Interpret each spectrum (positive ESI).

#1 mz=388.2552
81.0703 2
87.0443 5 C4H7O2+
89.0600 100 C4H9O2+
93.0701 1
95.0858 3
107.0705 2
109.1013 2
121.1012 2
130.0868 2
131.0707 2
133.0862 67
135.1172 1
177.1126 20 C8H17O4+
221.1385 2
239.1495 1
283.1756 3
285.2987 2
289.2177 1
307.2278 1
327.2015 3
371.2282 29 C16H35O9+
[M+NH4]+ of C16H34O9: Octaethylene glycol, OCCOCCOCCOCCOCCOCCOCCOCCO, or an isomer much like it. Likely class: Organooxygen compounds. RT 663 s.
Structure candidates for C16H34O9 [M+NH4]+, most likely first: Octaethylene glycol, OCCOCCOCCOCCOCCOCCOCCOCCO 45% | not listed 55%

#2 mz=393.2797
81.0702 10 C6H9+
83.0859 5 C6H11+
93.0701 5 C7H9+
95.0858 15 C7H11+
107.0858 9 C8H11+
109.1015 11 C8H13+
111.1171 16 C8H15+
121.1015 6 C9H13+
123.0808 4 C8H11O+
123.1170 5 C9H15+
149.1328 7 C11H17+
151.1485 4 C11H19+
157.1019 4 C12H13+
163.1484 5 C12H19+
171.0806 5 C12H11O+
173.0964 16 C12H13O+
183.1170 8 C14H15+
197.1333 4 C15H17+
199.1122 39 C14H15O+
209.1331 5 C16H17+
213.1282 7 C15H17O+
221.1336 6 C17H17+
223.1129 4 C16H15O+
225.1281 10 C16H17O+
227.1440 7 C16H19O+
235.1126 4 C17H15O+
237.1281 35 C17H17O+
239.1074 9 C16H15O2+
239.1442 4 C17H19O+
251.1434 4 C18H19O+
263.1435 16 C19H19O+
264.1513 6 C19H20O+•
265.1592 28 C19H21O+
281.1544 19 C19H21O2+
375.2686 26 C27H35O+
393.2796 100 precursor
The ion is C27H37O2+. RT 664 s.

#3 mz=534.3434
81.0701 1
95.0857 2
97.0649 1
111.0440 3
111.0807 2
121.1013 2
123.0807 2
125.0598 1
137.0964 1
153.0550 5 C8H9O3+
161.1329 1
163.0393 2
163.1123 1
179.1432 2
181.0500 6 C9H9O4+
181.1223 2
191.1070 5 C12H15O2+
207.1383 4
209.1176 81 C12H17O3+
219.1021 3
237.1126 100 C13H17O4+
255.1224 1
265.1804 3
293.1752 22 C17H25O4+
461.2543 20 C26H37O7+
517.3167 30 C30H45O7+
Ion C30H48NO7+, likely [M+NH4]+ of C30H44O7; structure open. RT 665 s.

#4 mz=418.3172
81.0702 5 C6H9+
83.0494 16 C5H7O+
83.0859 5 C6H11+
93.0702 3
95.0857 7 C7H11+
97.0650 13 C6H9O+
97.1015 3
101.0600 17 C5H9O2+
107.0855 5 C8H11+
109.1014 7 C8H13+
111.0443 100 C6H7O2+
111.0807 3
111.1169 2
115.0757 56 C6H11O2+
119.0857 2
121.1015 6 C9H13+
123.0803 2
123.1171 2
125.0964 3
129.0549 62 C6H9O3+
135.1169 6 C10H15+
139.1120 2
143.0706 62 C7H11O3+
147.0656 13 C6H11O4+
149.1327 4
153.1276 2
161.0812 97 C7H13O4+
191.1801 10 C14H23+
209.1906 10 C14H25O+
241.2164 11 C15H29O2+
259.2267 2
268.3005 29 C18H38N+
337.2393 5
355.2488 2
369.2651 4 C21H37O5+
387.2752 5 C21H39O6+
The ion is C22H44NO6+. Likely class: Fatty Acyls. RT 666 s.

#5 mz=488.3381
81.0701 2
95.0857 2
109.1015 2
135.0812 2
153.0914 6 C9H13O2+
187.1121 3
211.1127 3
217.1599 2
229.1229 37 C15H17O2+
233.1542 10 C15H21O2+
239.1071 3
241.1594 2
243.1752 3
257.1175 2
257.1910 4 C18H25O+
267.1756 2
269.1548 2
273.2219 19 C19H29O+
285.1858 4
287.1646 3
295.1697 6
297.2206 2
299.2374 5 C21H31O+
313.1806 3
315.2327 7 C21H31O2+
326.1493 2
341.2482 8 C23H33O2+
343.2277 100 C22H31O3+
351.2328 7
369.2437 12 C24H33O3+
371.2227 61 C23H31O4+
397.3112 25 C27H41O2+
425.3058 26 C28H41O3+
443.3169 15 C28H43O4+
453.2993 4
471.3113 14 C29H43O5+
The ion is C29H46NO5+. RT 667 s.

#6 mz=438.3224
81.0702 6 C6H9+
83.0494 3
85.1014 8 C6H13+
89.0600 48
93.0701 6 C7H9+
95.0494 23 C6H7O+
95.0857 5 C7H11+
105.0702 3
107.0858 4
109.0651 7 C7H9O+
109.1015 100 C8H13+
119.0858 2
121.1015 5 C9H13+
123.1170 5 C9H15+
133.0862 27
135.1170 4
137.0600 11 C8H9O2+
141.0912 2
145.1014 3
147.1172 2
151.0971 2
151.1122 7 C10H15O+
159.1171 5 C12H15+
161.0600 3
169.0863 22 C9H13O3+
177.1126 5
177.1640 4
193.1591 11 C13H21O+
203.1070 5 C13H15O2+
239.1495 13
253.1440 16 C14H21O4+
279.1596 2
335.2224 11 C20H31O4+
403.2851 9 C25H39O4+
421.2963 2
421.3521 10
Ion C25H44NO5+, likely [M+NH4]+ of C25H40O5; structure open. RT 668 s.

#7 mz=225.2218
81.0700 3
83.0858 6 C6H11+
85.0651 14 C5H9O+
93.0702 2
95.0855 8 C7H11+
97.1014 75 C7H13+
99.0443 2
99.0809 2
99.1171 2
107.0860 3
109.1014 10 C8H13+
111.1173 3 C8H15+
113.0592 2
113.0831 2
119.0862 3
121.1016 3 C9H13+
123.0808 1
123.1170 5 C9H15+
125.0962 1
125.1326 1
127.1121 10 C8H15O+
133.1012 1
137.0835 2
137.0957 1
141.1275 2
147.1172 1
149.0969 2
149.1329 1
151.1487 3 C11H19+
165.0777 2
165.0916 4
169.1599 2
179.0933 3
183.0889 2
207.1385 3
225.2219 100 precursor
The ion is C15H29O+. RT 669 s.

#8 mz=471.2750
95.0859 1
109.1014 1
326.1866 1
353.2512 1
395.2599 1
397.2382 15 C25H33O4+
411.2533 1
424.2243 1
430.2814 1
439.2488 52 C27H35O5+
471.2745 100 precursor
Best ion formula, uncertain: C28H39O6+. RT 671 s.

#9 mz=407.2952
81.0703 7 C6H9+
83.0859 17 C6H11+
85.0651 2 C5H9O+
93.0702 5 C7H9+
95.0858 8 C7H11+
97.1014 2 C7H13+
107.0859 7 C8H11+
109.1015 7 C8H13+
121.1014 4 C9H13+
123.1172 4 C9H15+
125.1327 6 C9H17+
135.1171 3 C10H15+
163.1485 4 C12H19+
171.0811 3 C12H11O+
173.0966 11 C12H13O+
183.1170 7 C14H15+
197.1332 4 C15H17+
199.1122 38 C14H15O+
209.1328 3 C16H17+
211.1122 3 C15H15O+
213.1281 7 C15H17O+
225.1281 6 C16H17O+
227.1437 8 C16H19O+
237.1282 27 C17H17O+
239.1439 4 C17H19O+
251.1443 2 C18H19O+
263.1438 12 C19H19O+
264.1513 5 C19H20O+•
265.1595 25 C19H21O+
281.1544 21 C19H21O2+
283.1701 3 C19H23O2+
291.1738 2
305.1910 3 C22H25O+
319.2072 3 C23H27O+
389.2849 21 C28H37O+
407.2957 100 precursor
The ion is C28H39O2+. RT 671 s.

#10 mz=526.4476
76.0397 100 C2H6NO2+
79.0546 4
81.0701 14 C6H9+
83.0858 18 C6H11+
85.1013 10 C6H13+
87.0443 9 C4H7O2+
89.0599 8
93.0702 8 C7H9+
95.0857 19 C7H11+
97.0651 4 C6H9O+
97.1013 15 C7H13+
103.0756 5 C5H11O2+
107.0857 11 C8H11+
109.1014 20 C8H13+
111.0806 5 C7H11O+
111.1171 8 C8H15+
121.1014 20 C9H13+
123.1171 12 C9H15+
133.0861 5
135.1171 19 C10H15+
149.1329 13 C11H17+
191.1799 6 C14H23+
205.1951 9 C15H25+
209.1904 14 C14H25O+
219.2112 5 C16H27+
223.2063 10 C15H27O+
227.2014 6 C14H27O2+
237.2218 11 C16H29O+
252.2329 4
270.2430 4
284.2227 22 C16H30NO3+
298.2382 48 C17H32NO3+
302.2328 5 C16H32NO4+
312.2538 25 C18H34NO3+
316.2487 16 C17H34NO4+
330.2636 8 C18H36NO4+
The ion is C31H60NO5+. Likely class: Carboxylic acids and derivatives. RT 678 s.

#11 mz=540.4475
81.0701 1
83.0858 5 C6H11+
85.1015 17 C6H13+
87.0443 4
89.0599 100
97.1014 5 C7H13+
99.1170 2
107.0704 2
109.1014 1
111.1170 4
113.1327 1
117.0912 5 C6H13O2+
121.1013 1
125.1326 2
127.1483 1
130.0864 2
131.0703 1
133.0862 55
177.1125 16
197.2268 1
221.1383 2
239.1494 2
241.2530 1
283.1762 2
285.2793 5 C18H37O2+
327.2017 8 C14H31O8+
329.3057 4
523.4215 12 C28H59O8+
540.4491 1 precursor
Ion C28H62NO8+, likely [M+NH4]+ of C28H58O8; structure open. Likely class: Organooxygen compounds. RT 679 s.
Structure candidates for C28H58O8 [M+NH4]+, most likely first: CCCCCCCCCCCCCCOCCOCCOCCOCCOCCOCCOCCO 50% | not listed 50%

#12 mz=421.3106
81.0701 11 C6H9+
83.0858 52 C6H11+
93.0702 7 C7H9+
95.0492 3 C6H7O+
95.0858 9 C7H11+
97.1013 9 C7H13+
105.0700 2 C8H9+
107.0858 7 C8H11+
109.1014 12 C8H13+
121.1015 5 C9H13+
123.1169 4 C9H15+
135.1170 3 C10H15+
139.1486 3 C10H19+
157.1019 3 C12H13+
173.0966 11 C12H13O+
177.1644 3 C13H21+
183.1175 7 C14H15+
197.1330 3 C15H17+
199.1121 35 C14H15O+
209.1323 3 C16H17+
211.1120 3 C15H15O+
213.1279 8 C15H17O+
225.1279 5 C16H17O+
227.1435 7 C16H19O+
237.1281 30 C17H17O+
239.1441 3 C17H19O+
251.1436 3 C18H19O+
263.1436 12 C19H19O+
264.1515 5
265.1594 21 C19H21O+
277.1595 3 C20H21O+
281.1543 21 C19H21O2+
305.1902 3 C22H25O+
319.2065 5 C23H27O+
403.3001 22 C29H39O+
421.3115 100 precursor
The ion is C29H41O2+. RT 681 s.

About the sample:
Source given for the study: environmental samples
Mass spectrometer: Q Exactive
Study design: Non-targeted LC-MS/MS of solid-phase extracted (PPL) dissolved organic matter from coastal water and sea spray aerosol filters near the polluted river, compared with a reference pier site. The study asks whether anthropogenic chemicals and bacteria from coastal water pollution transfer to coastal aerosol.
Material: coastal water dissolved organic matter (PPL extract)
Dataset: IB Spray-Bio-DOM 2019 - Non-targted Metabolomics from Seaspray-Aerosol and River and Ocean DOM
